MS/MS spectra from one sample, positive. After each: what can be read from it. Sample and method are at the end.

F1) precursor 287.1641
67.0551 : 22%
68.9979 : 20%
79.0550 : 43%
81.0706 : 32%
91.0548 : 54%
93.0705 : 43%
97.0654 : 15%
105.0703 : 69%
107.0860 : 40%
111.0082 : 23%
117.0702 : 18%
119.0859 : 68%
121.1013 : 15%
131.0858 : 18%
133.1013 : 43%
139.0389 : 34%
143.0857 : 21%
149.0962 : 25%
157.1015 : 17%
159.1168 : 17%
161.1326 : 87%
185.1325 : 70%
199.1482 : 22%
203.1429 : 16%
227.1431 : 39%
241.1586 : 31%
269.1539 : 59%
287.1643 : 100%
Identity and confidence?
Composition C18H23O3+; not identified further. Estimated probability 0.98. Collision energy 27.5.
Peak assignments: 287.1643 C18H23O3+ precursor; 269.1539 C18H21O2+; 241.1586 C17H21O+; 227.1431 C16H19O+; 203.1429 C14H19O+; 199.1482 C15H19+; 185.1325 C14H17+; 161.1326 C12H17+; 159.1168 C12H15+; 157.1015 C12H13+; 149.0962 C10H13O+; 143.0857 C11H11+; 139.0389 C7H7O3+; 133.1013 C10H13+; 131.0858 C10H11+; 121.1013 C9H13+; 119.0859 C9H11+; 117.0702 C9H9+; 111.0082 C5H3O3+; 107.0860 C8H11+; 105.0703 C8H9+; 97.0654 C6H9O+; 93.0705 C7H9+; 91.0548 C7H7+; 81.0706 C6H9+; 79.0550 C6H7+; 68.9979 C3HO2+; 67.0551 C5H7+
Candidates for C18H22O3 [M+H]+, with the chance of each: CC=CC=CCCCCC=CC=Cc1cc(O)cc(=O)o1 (in silico) (10%); other (90%)

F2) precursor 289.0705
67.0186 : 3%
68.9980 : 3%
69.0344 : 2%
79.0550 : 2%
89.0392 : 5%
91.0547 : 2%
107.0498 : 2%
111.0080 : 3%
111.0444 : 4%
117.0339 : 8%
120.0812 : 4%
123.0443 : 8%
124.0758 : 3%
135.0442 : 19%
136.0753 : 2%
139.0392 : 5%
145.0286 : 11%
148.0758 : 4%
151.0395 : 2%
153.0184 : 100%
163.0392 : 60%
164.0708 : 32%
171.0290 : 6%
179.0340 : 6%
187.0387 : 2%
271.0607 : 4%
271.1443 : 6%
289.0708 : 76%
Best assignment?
C15H13O6+; most likely C15H12O6 as [M+H]+. No structure assigned. Estimated probability 1.00. Collision energy 27.5.
Peak assignments: 289.0708 C15H13O6+ precursor; 179.0340 C9H7O4+; 171.0290 C7H7O5+; 163.0392 C9H7O3+; 153.0184 C7H5O4+; 145.0286 C9H5O2+; 139.0392 C7H7O3+; 135.0442 C8H7O2+; 123.0443 C7H7O2+; 117.0339 C8H5O+; 89.0392 C7H5+
Candidates for C15H12O6 [M+H]+, with the chance of each: 2',3,4,4',6'-pentahydroxychalcone, O=C(C=Cc1ccc(O)c(O)c1)c1c(O)cc(O)cc1O (14%); Eriodictyol, O=C1CC(c2ccc(O)c(O)c2)Oc2cc(O)cc(O)c21 (14%); O=C1c2cc(O)cc(O)c2OCC1c1ccc(O)c(O)c1 (8%); other (64%)

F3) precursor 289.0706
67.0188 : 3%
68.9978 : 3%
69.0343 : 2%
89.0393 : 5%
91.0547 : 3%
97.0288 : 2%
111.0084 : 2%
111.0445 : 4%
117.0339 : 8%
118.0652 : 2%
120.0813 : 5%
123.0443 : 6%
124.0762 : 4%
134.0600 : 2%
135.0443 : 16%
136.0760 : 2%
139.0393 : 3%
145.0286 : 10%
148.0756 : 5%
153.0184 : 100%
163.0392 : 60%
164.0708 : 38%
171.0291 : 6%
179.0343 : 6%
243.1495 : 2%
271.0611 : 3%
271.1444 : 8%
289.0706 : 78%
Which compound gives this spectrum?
C15H13O6+; most likely C15H12O6 as [M+H]+. No structure assigned. Estimated probability 0.99. Collision energy 27.5.
Peak assignments: 289.0706 C15H13O6+ precursor; 179.0343 C9H7O4+; 171.0291 C7H7O5+; 163.0392 C9H7O3+; 153.0184 C7H5O4+; 145.0286 C9H5O2+; 135.0443 C8H7O2+; 123.0443 C7H7O2+; 117.0339 C8H5O+; 89.0393 C7H5+
Candidates for C15H12O6 [M+H]+, with the chance of each: 2',3,4,4',6'-pentahydroxychalcone, O=C(C=Cc1ccc(O)c(O)c1)c1c(O)cc(O)cc1O (14%); Eriodictyol, O=C1CC(c2ccc(O)c(O)c2)Oc2cc(O)cc(O)c21 (14%); O=C1c2cc(O)cc(O)c2OCC1c1ccc(O)c(O)c1 (8%); other (64%)

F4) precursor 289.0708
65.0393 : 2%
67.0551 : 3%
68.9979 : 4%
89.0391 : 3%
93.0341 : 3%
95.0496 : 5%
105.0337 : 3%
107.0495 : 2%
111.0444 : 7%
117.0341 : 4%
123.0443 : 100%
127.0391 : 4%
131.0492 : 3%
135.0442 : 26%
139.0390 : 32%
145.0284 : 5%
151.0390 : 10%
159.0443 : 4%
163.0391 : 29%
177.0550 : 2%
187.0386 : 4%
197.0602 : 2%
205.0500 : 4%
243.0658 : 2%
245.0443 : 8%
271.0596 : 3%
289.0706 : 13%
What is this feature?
Level 3: related to the [M+H]+ ion of 3`,4,4`,5,7-Pentahydroxyflavan, Oc1cc(O)c2c(c1)OC(c1ccc(O)c(O)c1)CC2O, with -H2 (-2.0157 Da). That gives C15H12O6 ([M+H]+). The scaffold is a hypothesis. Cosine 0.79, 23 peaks. Collision energy 27.5.
Peak assignments: 289.0706 C15H13O6+ precursor; 205.0500 C11H9O4+; 187.0386 C11H7O3+; 177.0550 C10H9O3+; 163.0391 C9H7O3+; 159.0443 C10H7O2+; 151.0390 C8H7O3+; 145.0284 C9H5O2+; 139.0390 C7H7O3+; 135.0442 C8H7O2+; 131.0492 C9H7O+; 127.0391 C6H7O3+; 123.0443 C7H7O2+; 117.0341 C8H5O+; 111.0444 C6H7O2+; 95.0496 C6H7O+; 93.0341 C6H5O+; 89.0391 C7H5+; 68.9979 C3HO2+; 67.0551 C5H7+; 65.0393 C5H5+

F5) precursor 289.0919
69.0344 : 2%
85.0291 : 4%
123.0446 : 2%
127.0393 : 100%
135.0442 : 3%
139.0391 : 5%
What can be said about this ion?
Composition C12H17O8+; not identified further. Estimated probability 1.00. Collision energy 27.5.
Peak assignments: 139.0391 C7H7O3+; 127.0393 C6H7O3+; 85.0291 C4H5O2+

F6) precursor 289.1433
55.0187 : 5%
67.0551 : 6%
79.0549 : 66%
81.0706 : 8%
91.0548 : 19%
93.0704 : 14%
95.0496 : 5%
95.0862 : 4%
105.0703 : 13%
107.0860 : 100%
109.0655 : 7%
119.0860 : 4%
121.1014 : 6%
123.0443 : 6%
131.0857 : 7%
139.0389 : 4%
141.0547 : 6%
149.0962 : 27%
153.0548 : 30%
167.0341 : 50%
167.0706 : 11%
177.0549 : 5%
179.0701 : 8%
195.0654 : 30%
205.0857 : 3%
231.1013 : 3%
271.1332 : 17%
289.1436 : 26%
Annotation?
Composition C17H21O4+; not identified further. Estimated probability 1.00. Collision energy 27.5.
Peak assignments: 289.1436 C17H21O4+ precursor; 271.1332 C17H19O3+; 195.0654 C10H11O4+; 179.0701 C10H11O3+; 177.0549 C10H9O3+; 167.0706 C9H11O3+; 167.0341 C8H7O4+; 153.0548 C8H9O3+; 149.0962 C10H13O+; 141.0547 C7H9O3+; 131.0857 C10H11+; 123.0443 C7H7O2+; 121.1014 C9H13+; 109.0655 C7H9O+; 107.0860 C8H11+; 105.0703 C8H9+; 95.0862 C7H11+; 95.0496 C6H7O+; 93.0704 C7H9+; 91.0548 C7H7+; 81.0706 C6H9+; 79.0549 C6H7+; 67.0551 C5H7+; 55.0187 C3H3O+

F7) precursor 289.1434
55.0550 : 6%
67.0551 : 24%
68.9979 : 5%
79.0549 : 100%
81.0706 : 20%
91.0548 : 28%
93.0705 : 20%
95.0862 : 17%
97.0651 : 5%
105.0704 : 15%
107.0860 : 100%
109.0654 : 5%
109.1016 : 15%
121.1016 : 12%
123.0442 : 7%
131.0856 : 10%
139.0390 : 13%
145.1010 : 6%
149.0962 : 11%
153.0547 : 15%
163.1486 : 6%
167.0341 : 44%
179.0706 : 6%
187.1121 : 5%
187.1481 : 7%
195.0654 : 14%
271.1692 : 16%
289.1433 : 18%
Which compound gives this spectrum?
Composition C17H21O4+; not identified further. Estimated probability 1.00. Collision energy 27.5.
Peak assignments: 289.1433 C17H21O4+ precursor; 195.0654 C10H11O4+; 187.1481 C14H19+; 187.1121 C13H15O+; 179.0706 C10H11O3+; 167.0341 C8H7O4+; 153.0547 C8H9O3+; 149.0962 C10H13O+; 145.1010 C11H13+; 139.0390 C7H7O3+; 131.0856 C10H11+; 123.0442 C7H7O2+; 121.1016 C9H13+; 109.1016 C8H13+; 109.0654 C7H9O+; 107.0860 C8H11+; 105.0704 C8H9+; 97.0651 C6H9O+; 95.0862 C7H11+; 93.0705 C7H9+; 91.0548 C7H7+; 81.0706 C6H9+; 79.0549 C6H7+; 68.9979 C3HO2+; 67.0551 C5H7+; 55.0550 C4H7+

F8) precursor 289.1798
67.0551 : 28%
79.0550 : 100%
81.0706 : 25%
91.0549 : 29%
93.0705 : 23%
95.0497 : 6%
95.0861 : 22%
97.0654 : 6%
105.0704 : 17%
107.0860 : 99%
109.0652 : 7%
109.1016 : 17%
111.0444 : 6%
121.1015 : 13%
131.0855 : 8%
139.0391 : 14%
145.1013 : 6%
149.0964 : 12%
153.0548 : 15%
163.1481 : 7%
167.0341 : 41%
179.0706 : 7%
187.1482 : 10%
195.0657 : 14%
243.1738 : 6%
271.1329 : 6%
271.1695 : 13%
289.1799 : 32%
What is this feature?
Composition C18H25O3+; not identified further. Estimated probability 0.98. Collision energy 27.5.
Peak assignments: 289.1799 C18H25O3+ precursor; 271.1695 C18H23O2+; 243.1738 C17H23O+; 187.1482 C14H19+; 179.0706 C10H11O3+; 163.1481 C12H19+; 153.0548 C8H9O3+; 149.0964 C10H13O+; 145.1013 C11H13+; 139.0391 C7H7O3+; 131.0855 C10H11+; 121.1015 C9H13+; 111.0444 C6H7O2+; 109.1016 C8H13+; 109.0652 C7H9O+; 107.0860 C8H11+; 105.0704 C8H9+; 97.0654 C6H9O+; 95.0861 C7H11+; 95.0497 C6H7O+; 93.0705 C7H9+; 91.0549 C7H7+; 81.0706 C6H9+; 79.0550 C6H7+; 67.0551 C5H7+

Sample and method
Study organism: Syzygium hancei
Mass spectrometer: Q Exactive
Study: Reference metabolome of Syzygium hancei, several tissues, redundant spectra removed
